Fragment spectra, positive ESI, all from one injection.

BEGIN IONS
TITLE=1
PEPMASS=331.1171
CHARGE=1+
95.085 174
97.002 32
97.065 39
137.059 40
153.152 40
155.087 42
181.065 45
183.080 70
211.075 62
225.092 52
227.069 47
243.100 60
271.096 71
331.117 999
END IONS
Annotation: Best ion formula, uncertain: C18H19O6+. Eluted at 262 s.
Annotated peaks: 95.085 = C7H11+; 97.065 = C6H9O+; 137.059 = C8H9O2+; 181.065 = C13H9O+; 183.080 = C13H11O+; 211.075 = C14H11O2+; 225.092 = C15H13O2+; 271.096 = C16H15O4+ (C2H4O2 lost); 331.117 = precursor
Candidates for C18H18O6 [M+H]+, with the chance of each: Simplicildone A, COCc1c(O)cc(C)c2c1Oc1c(C)cc(O)c(C)c1OC2=O: 0.16; CC(=O)OCC1CC(=O)c2c(c(O)c3cc(C)cc(O)c3c2O)C1: 0.09; COC12OC13C=CC(C)(C)OC3(OC(C)=O)c1ccccc1C2=O: 0.07; other: 0.68

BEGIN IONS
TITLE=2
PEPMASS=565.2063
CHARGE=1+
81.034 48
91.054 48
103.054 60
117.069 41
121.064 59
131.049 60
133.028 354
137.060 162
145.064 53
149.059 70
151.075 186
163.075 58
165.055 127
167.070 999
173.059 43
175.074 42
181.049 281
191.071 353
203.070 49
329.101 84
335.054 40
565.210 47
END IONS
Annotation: Composition C31H33O10+; not identified further. Eluted at 250 s.
Annotated peaks: 81.034 = C5H5O+; 91.054 = C7H7+; 103.054 = C8H7+; 117.069 = C9H9+; 121.064 = C8H9O+; 131.049 = C9H7O+; 133.028 = C8H5O2+; 137.060 = C8H9O2+; 145.064 = C10H9O+; 149.059 = C9H9O2+; 151.075 = C9H11O2+; 163.075 = C10H11O2+; 165.055 = C9H9O3+; 167.070 = C9H11O3+; 173.059 = C11H9O2+; 175.074 = C11H11O2+; 181.049 = C9H9O4+; 191.071 = C11H11O3+; 203.070 = C12H11O3+; 329.101 = C18H17O6+; 565.210 = precursor

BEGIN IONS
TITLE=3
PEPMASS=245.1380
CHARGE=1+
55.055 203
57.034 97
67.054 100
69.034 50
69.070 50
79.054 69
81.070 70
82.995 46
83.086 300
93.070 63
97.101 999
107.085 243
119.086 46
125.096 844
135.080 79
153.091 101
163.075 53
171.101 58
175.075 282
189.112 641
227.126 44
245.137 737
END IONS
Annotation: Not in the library, but it fragments like Diethyl 2-methyl-3-oxosuccinate (CCOC(=O)C(=O)C(C)C(=O)OCC) offset by +42.0470 = +C3H6. 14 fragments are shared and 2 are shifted. Likely C12H20O5, observed as [M+H]+. Treat the relationship as a lead only. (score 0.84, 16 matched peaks). Eluted at 250 s.
Annotated peaks: 55.055 = C4H7+; 57.034 = C3H5O+; 67.054 = C5H7+; 69.034 = C4H5O+; 69.070 = C5H9+; 79.054 = C6H7+; 81.070 = C6H9+; 83.086 = C6H11+; 93.070 = C7H9+; 97.101 = C7H13+; 107.085 = C8H11+; 125.096 = C8H13O+; 135.080 = C9H11O+; 153.091 = C9H13O2+ (C3H8O3 lost); 171.101 = C9H15O3+ (C3H6O2 lost); 189.112 = C9H17O4+ (C3H4O lost); 245.137 = precursor

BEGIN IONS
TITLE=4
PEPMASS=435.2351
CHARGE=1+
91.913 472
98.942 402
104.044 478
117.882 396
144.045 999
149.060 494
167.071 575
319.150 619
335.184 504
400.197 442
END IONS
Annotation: Unknown. Eluted at 253 s.

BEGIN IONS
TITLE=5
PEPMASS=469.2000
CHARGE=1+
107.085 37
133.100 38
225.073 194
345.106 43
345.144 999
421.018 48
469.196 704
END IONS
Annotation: No annotation. Eluted at 241 s.

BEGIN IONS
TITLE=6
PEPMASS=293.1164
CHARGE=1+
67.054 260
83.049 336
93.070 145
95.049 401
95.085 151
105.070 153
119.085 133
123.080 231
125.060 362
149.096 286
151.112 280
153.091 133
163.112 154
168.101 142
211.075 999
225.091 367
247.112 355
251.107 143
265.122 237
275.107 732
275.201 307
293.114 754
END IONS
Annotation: No annotation. Eluted at 249 s.

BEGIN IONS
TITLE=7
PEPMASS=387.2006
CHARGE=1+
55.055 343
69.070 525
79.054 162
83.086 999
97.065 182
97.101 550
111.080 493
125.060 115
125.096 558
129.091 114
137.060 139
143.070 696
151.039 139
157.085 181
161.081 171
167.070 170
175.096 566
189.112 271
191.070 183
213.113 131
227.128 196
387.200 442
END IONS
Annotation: Composition C19H31O8+; not identified further. Eluted at 246 s.
Annotated peaks: 55.055 = C4H7+; 69.070 = C5H9+; 79.054 = C6H7+; 83.086 = C6H11+; 97.065 = C6H9O+; 97.101 = C7H13+; 111.080 = C7H11O+; 125.060 = C7H9O2+; 125.096 = C8H13O+; 129.091 = C7H13O2+; 137.060 = C8H9O2+; 143.070 = C7H11O3+; 151.039 = C8H7O3+; 157.085 = C8H13O3+; 161.081 = C7H13O4+; 167.070 = C9H11O3+; 175.096 = C8H15O4+; 189.112 = C9H17O4+; 191.070 = C11H11O3+; 213.113 = C11H17O4+; 227.128 = C12H19O4+; 387.200 = precursor

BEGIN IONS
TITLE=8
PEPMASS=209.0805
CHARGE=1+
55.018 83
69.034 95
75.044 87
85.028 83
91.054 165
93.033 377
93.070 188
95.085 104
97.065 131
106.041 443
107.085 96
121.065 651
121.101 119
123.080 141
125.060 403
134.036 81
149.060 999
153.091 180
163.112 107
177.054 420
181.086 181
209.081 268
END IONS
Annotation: Composition C11H13O4+; not identified further. Eluted at 249 s.
Annotated peaks: 55.018 = C3H3O+; 69.034 = C4H5O+; 75.044 = C3H7O2+; 85.028 = C4H5O2+; 91.054 = C7H7+; 93.033 = C6H5O+; 93.070 = C7H9+; 95.085 = C7H11+; 97.065 = C6H9O+; 106.041 = C7H6O+•; 107.085 = C8H11+; 121.065 = C8H9O+ (C3H4O3 lost); 121.101 = C9H13+ (C2O4 lost); 123.080 = C8H11O+ (C3H2O3 lost); 125.060 = C7H9O2+ (C4H4O2 lost); 149.060 = C9H9O2+ (C2H4O2 lost); 153.091 = C9H13O2+ (C2O2 lost); 177.054 = C10H9O3+ (CH4O lost); 181.086 = C10H13O3+ (CO lost); 209.081 = precursor

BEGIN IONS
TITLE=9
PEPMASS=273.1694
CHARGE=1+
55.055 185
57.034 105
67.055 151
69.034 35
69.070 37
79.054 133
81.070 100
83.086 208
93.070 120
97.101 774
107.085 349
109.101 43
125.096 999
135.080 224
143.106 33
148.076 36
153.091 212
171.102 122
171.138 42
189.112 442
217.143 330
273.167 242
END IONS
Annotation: Ion C14H25O5+, likely [M+H]+ of C14H24O5; structure open. Eluted at 254 s.
Annotated peaks: 55.055 = C4H7+; 57.034 = C3H5O+; 67.055 = C5H7+; 79.054 = C6H7+; 81.070 = C6H9+; 83.086 = C6H11+; 93.070 = C7H9+; 97.101 = C7H13+; 107.085 = C8H11+; 109.101 = C8H13+; 125.096 = C8H13O+; 135.080 = C9H11O+; 153.091 = C9H13O2+; 171.102 = C9H15O3+; 171.138 = C10H19O2+; 189.112 = C9H17O4+ (C5H8O lost); 217.143 = C11H21O4+ (C3H4O lost); 273.167 = precursor

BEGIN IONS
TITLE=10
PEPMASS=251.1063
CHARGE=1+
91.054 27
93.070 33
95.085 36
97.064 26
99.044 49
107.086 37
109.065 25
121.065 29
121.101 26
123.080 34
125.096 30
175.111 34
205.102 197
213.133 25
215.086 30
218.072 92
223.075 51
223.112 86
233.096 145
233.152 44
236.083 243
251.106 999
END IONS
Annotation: Composition C17H15O2+; not identified further. Eluted at 245 s.
Annotated peaks: 91.054 = C7H7+; 93.070 = C7H9+; 97.064 = C6H9O+; 99.044 = C5H7O2+; 109.065 = C7H9O+; 121.065 = C8H9O+; 205.102 = C16H13+ (CH2O2 lost); 215.086 = C17H11+ (2 H2O lost); 218.072 = C16H10O+•; 223.075 = C15H11O2+ (C2H4 lost); 223.112 = C16H15O+ (CO lost); 233.096 = C17H13O+ (H2O lost); 236.083 = C16H12O2+•; 251.106 = precursor

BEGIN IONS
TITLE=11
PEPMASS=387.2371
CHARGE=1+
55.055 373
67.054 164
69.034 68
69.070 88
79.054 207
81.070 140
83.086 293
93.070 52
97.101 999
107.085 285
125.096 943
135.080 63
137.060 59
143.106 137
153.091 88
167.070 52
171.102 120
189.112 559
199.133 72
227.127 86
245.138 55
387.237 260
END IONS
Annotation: Composition C20H35O7+; not identified further. Eluted at 263 s.
Annotated peaks: 55.055 = C4H7+; 67.054 = C5H7+; 69.034 = C4H5O+; 69.070 = C5H9+; 79.054 = C6H7+; 81.070 = C6H9+; 83.086 = C6H11+; 93.070 = C7H9+; 97.101 = C7H13+; 107.085 = C8H11+; 125.096 = C8H13O+; 135.080 = C9H11O+; 137.060 = C8H9O2+; 143.106 = C8H15O2+; 153.091 = C9H13O2+; 167.070 = C9H11O3+; 171.102 = C9H15O3+; 189.112 = C9H17O4+; 199.133 = C11H19O3+; 227.127 = C12H19O4+; 245.138 = C12H21O5+; 387.237 = precursor

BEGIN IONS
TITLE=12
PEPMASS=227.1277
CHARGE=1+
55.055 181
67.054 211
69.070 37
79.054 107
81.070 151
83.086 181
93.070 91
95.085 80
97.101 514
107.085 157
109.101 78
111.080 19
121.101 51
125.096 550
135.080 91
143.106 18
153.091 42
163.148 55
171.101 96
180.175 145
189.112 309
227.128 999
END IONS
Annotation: Composition C12H19O4+; not identified further. Eluted at 258 s.
Annotated peaks: 55.055 = C4H7+; 67.054 = C5H7+; 69.070 = C5H9+; 79.054 = C6H7+; 81.070 = C6H9+; 83.086 = C6H11+; 93.070 = C7H9+; 95.085 = C7H11+; 97.101 = C7H13+; 107.085 = C8H11+; 109.101 = C8H13+; 121.101 = C9H13+; 125.096 = C8H13O+; 135.080 = C9H11O+ (C3H8O3 lost); 153.091 = C9H13O2+ (C3H6O2 lost); 171.101 = C9H15O3+ (C3H4O lost); 189.112 = C9H17O4+ (C3H2 lost); 227.128 = precursor

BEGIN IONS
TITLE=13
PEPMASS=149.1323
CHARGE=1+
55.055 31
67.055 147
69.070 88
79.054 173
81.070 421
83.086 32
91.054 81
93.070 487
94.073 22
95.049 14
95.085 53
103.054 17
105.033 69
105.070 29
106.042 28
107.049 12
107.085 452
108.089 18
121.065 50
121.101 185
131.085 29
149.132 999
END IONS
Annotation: Composition C11H17+; not identified further. Eluted at 262 s.
Annotated peaks: 55.055 = C4H7+ (C7H10 lost); 67.055 = C5H7+ (C6H10 lost); 69.070 = C5H9+ (C6H8 lost); 79.054 = C6H7+ (C5H10 lost); 81.070 = C6H9+ (C5H8 lost); 83.086 = C6H11+ (C5H6 lost); 91.054 = C7H7+ (C4H10 lost); 93.070 = C7H9+ (C4H8 lost); 95.085 = C7H11+ (C4H6 lost); 105.070 = C8H9+ (C3H8 lost); 107.085 = C8H11+ (C3H6 lost); 121.101 = C9H13+ (C2H4 lost); 149.132 = precursor

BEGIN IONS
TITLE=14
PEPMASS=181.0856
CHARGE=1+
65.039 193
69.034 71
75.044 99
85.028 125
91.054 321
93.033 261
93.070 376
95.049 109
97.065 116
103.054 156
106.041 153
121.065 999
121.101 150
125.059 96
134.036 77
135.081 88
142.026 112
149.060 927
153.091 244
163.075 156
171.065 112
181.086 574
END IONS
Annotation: Composition C10H13O3+; not identified further. Eluted at 240 s.
Annotated peaks: 65.039 = C5H5+; 69.034 = C4H5O+; 75.044 = C3H7O2+; 85.028 = C4H5O2+ (C6H8O lost); 91.054 = C7H7+ (C3H6O3 lost); 93.033 = C6H5O+ (C4H8O2 lost); 93.070 = C7H9+ (C3H4O3 lost); 95.049 = C6H7O+ (C4H6O2 lost); 97.065 = C6H9O+ (C4H4O2 lost); 103.054 = C8H7+ (C2H6O3 lost); 106.041 = C7H6O+•; 121.065 = C8H9O+ (C2H4O2 lost); 125.059 = C7H9O2+ (C3H4O lost); 135.081 = C9H11O+ (CH2O2 lost); 149.060 = C9H9O2+ (CH4O lost); 153.091 = C9H13O2+ (CO lost); 163.075 = C10H11O2+ (H2O lost); 181.086 = precursor

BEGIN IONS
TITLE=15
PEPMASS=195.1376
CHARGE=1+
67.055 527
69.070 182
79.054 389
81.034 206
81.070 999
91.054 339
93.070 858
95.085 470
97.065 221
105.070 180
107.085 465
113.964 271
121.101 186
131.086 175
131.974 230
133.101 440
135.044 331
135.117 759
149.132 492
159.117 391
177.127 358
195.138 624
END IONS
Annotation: Composition C12H19O2+; not identified further. Eluted at 262 s.
Annotated peaks: 67.055 = C5H7+; 69.070 = C5H9+; 79.054 = C6H7+; 81.034 = C5H5O+; 81.070 = C6H9+; 91.054 = C7H7+; 93.070 = C7H9+; 95.085 = C7H11+; 97.065 = C6H9O+ (C6H10O lost); 105.070 = C8H9+ (C4H10O2 lost); 107.085 = C8H11+ (C4H8O2 lost); 121.101 = C9H13+ (C3H6O2 lost); 131.086 = C10H11+ (C2H8O2 lost); 133.101 = C10H13+ (C2H6O2 lost); 135.117 = C10H15+ (C2H4O2 lost); 149.132 = C11H17+ (CH2O2 lost); 159.117 = C12H15+ (2 H2O lost); 177.127 = C12H17O+ (H2O lost); 195.138 = precursor

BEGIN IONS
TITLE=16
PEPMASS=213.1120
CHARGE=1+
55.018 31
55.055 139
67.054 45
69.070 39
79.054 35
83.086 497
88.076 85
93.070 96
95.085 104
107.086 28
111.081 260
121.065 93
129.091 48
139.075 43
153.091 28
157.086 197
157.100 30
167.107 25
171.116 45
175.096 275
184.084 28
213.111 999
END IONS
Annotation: Composition C11H17O4+; not identified further. Eluted at 246 s.
Annotated peaks: 55.018 = C3H3O+; 55.055 = C4H7+; 67.054 = C5H7+; 69.070 = C5H9+; 79.054 = C6H7+; 83.086 = C6H11+; 93.070 = C7H9+; 95.085 = C7H11+; 107.086 = C8H11+; 111.081 = C7H11O+; 121.065 = C8H9O+ (C3H8O3 lost); 129.091 = C7H13O2+ (C4H4O2 lost); 139.075 = C8H11O2+ (C3H6O2 lost); 153.091 = C9H13O2+ (C2H4O2 lost); 157.086 = C8H13O3+ (C3H4O lost); 167.107 = C10H15O2+ (CH2O2 lost); 175.096 = C8H15O4+ (C3H2 lost); 213.111 = precursor

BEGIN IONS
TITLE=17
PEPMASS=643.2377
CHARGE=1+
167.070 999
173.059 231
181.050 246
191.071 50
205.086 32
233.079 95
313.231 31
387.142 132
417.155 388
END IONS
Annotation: Ion C33H39O13+, likely [M+H]+ of C33H38O13; structure open. Class: Furanoid lignans. Eluted at 252 s.
Annotated peaks: 167.070 = C9H11O3+; 173.059 = C11H9O2+; 181.050 = C9H9O4+; 191.071 = C11H11O3+; 387.142 = C21H23O7+; 417.155 = C22H25O8+

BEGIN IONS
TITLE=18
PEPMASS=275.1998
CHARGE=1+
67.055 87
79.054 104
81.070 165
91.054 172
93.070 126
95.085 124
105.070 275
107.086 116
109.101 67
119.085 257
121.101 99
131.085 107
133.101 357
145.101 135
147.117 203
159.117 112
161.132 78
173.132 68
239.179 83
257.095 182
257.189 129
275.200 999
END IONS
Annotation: Composition C18H27O2+; not identified further. Class: Fatty Acyls. Eluted at 251 s.
Annotated peaks: 67.055 = C5H7+; 79.054 = C6H7+; 81.070 = C6H9+; 91.054 = C7H7+; 93.070 = C7H9+; 95.085 = C7H11+; 105.070 = C8H9+; 107.086 = C8H11+; 109.101 = C8H13+; 119.085 = C9H11+; 121.101 = C9H13+; 131.085 = C10H11+; 133.101 = C10H13+; 145.101 = C11H13+; 147.117 = C11H15+; 159.117 = C12H15+; 161.132 = C12H17+; 173.132 = C13H17+; 239.179 = C18H23+ (2 H2O lost); 257.189 = C18H25O+ (H2O lost); 275.200 = precursor

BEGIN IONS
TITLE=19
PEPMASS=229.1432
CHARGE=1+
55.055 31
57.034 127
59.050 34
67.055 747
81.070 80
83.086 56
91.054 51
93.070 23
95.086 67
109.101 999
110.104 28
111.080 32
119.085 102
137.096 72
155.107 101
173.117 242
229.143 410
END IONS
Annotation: Ion C12H21O4+, likely [M+H]+ of C12H20O4; structure open. Eluted at 251 s.
Annotated peaks: 57.034 = C3H5O+; 67.055 = C5H7+; 81.070 = C6H9+; 83.086 = C6H11+; 91.054 = C7H7+; 95.086 = C7H11+; 109.101 = C8H13+; 119.085 = C9H11+; 137.096 = C9H13O+ (C3H8O3 lost); 155.107 = C9H15O2+ (C3H6O2 lost); 173.117 = C9H17O3+ (C3H4O lost); 229.143 = precursor

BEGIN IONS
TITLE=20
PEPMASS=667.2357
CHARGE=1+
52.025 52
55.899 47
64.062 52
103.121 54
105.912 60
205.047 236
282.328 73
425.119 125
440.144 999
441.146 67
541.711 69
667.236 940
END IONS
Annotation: No annotation. Eluted at 240 s.

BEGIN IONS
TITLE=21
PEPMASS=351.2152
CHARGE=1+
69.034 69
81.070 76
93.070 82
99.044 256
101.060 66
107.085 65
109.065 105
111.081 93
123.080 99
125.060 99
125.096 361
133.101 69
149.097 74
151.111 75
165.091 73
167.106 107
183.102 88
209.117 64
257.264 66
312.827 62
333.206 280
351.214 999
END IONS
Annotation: Best ion formula, uncertain: C20H31O5+. Eluted at 255 s.
Annotated peaks: 69.034 = C4H5O+; 81.070 = C6H9+; 93.070 = C7H9+; 99.044 = C5H7O2+; 101.060 = C5H9O2+; 107.085 = C8H11+; 109.065 = C7H9O+; 111.081 = C7H11O+; 123.080 = C8H11O+; 125.060 = C7H9O2+; 125.096 = C8H13O+; 133.101 = C10H13+; 149.097 = C10H13O+; 151.111 = C10H15O+; 165.091 = C10H13O2+; 167.106 = C10H15O2+; 183.102 = C10H15O3+; 209.117 = C12H17O3+; 333.206 = C20H29O4+ (H2O lost); 351.214 = precursor

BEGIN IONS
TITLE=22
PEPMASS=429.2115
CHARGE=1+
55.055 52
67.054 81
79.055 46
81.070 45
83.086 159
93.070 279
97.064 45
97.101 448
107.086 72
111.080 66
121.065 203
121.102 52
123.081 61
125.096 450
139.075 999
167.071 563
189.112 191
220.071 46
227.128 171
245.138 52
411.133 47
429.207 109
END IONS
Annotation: Composition C21H33O9+; not identified further. Eluted at 241 s.
Annotated peaks: 55.055 = C4H7+; 67.054 = C5H7+; 79.055 = C6H7+; 81.070 = C6H9+; 83.086 = C6H11+; 93.070 = C7H9+; 97.064 = C6H9O+; 97.101 = C7H13+; 107.086 = C8H11+; 111.080 = C7H11O+; 121.065 = C8H9O+; 121.102 = C9H13+; 123.081 = C8H11O+; 125.096 = C8H13O+; 139.075 = C8H11O2+; 167.071 = C9H11O3+; 189.112 = C9H17O4+; 227.128 = C12H19O4+; 245.138 = C12H21O5+; 429.207 = precursor

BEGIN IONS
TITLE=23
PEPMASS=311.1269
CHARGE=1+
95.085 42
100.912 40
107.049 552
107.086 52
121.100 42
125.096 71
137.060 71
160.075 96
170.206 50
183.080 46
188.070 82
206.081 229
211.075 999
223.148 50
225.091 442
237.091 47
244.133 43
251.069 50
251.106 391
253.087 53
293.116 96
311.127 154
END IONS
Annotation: Composition C19H19O4+; not identified further. Eluted at 247 s.
Annotated peaks: 95.085 = C7H11+; 107.049 = C7H7O+; 107.086 = C8H11+; 121.100 = C9H13+; 125.096 = C8H13O+; 137.060 = C8H9O2+; 183.080 = C13H11O+; 211.075 = C14H11O2+; 223.148 = C17H19+ (C2O4 lost); 225.091 = C15H13O2+ (C4H6O2 lost); 237.091 = C16H13O2+ (C3H6O2 lost); 251.069 = C16H11O3+ (C3H8O lost); 251.106 = C17H15O2+ (C2H4O2 lost); 253.087 = C16H13O3+ (C3H6O lost); 311.127 = precursor

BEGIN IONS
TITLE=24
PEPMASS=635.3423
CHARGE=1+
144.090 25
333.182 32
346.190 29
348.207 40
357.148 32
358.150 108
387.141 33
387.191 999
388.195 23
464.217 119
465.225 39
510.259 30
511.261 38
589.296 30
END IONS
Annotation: Unknown. Eluted at 241 s.

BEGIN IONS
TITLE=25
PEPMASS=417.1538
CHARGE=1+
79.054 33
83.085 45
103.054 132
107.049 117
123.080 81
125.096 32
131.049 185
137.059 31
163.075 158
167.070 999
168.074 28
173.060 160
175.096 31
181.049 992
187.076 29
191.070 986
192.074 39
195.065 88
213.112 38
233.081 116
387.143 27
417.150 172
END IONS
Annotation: Composition C22H25O8+; not identified further. Class: Furanoid lignans. Eluted at 244 s.
Annotated peaks: 83.085 = C6H11+; 103.054 = C8H7+; 107.049 = C7H7O+; 123.080 = C8H11O+; 131.049 = C9H7O+; 163.075 = C10H11O2+; 167.070 = C9H11O3+; 173.060 = C11H9O2+; 181.049 = C9H9O4+; 191.070 = C11H11O3+; 195.065 = C10H11O4+; 233.081 = C13H13O4+; 417.150 = precursor

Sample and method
Source: Homo sapiens
Instrument: Q Exactive
Study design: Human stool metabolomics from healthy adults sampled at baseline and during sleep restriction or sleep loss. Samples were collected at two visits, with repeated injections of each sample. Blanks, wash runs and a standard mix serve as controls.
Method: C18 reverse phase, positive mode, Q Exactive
Extract: ethanol-water (9:1)
Material: stool
Time: visit 2
Treatment: baseline (normal sleep)
Title: ONR Primary - Stool
MassIVE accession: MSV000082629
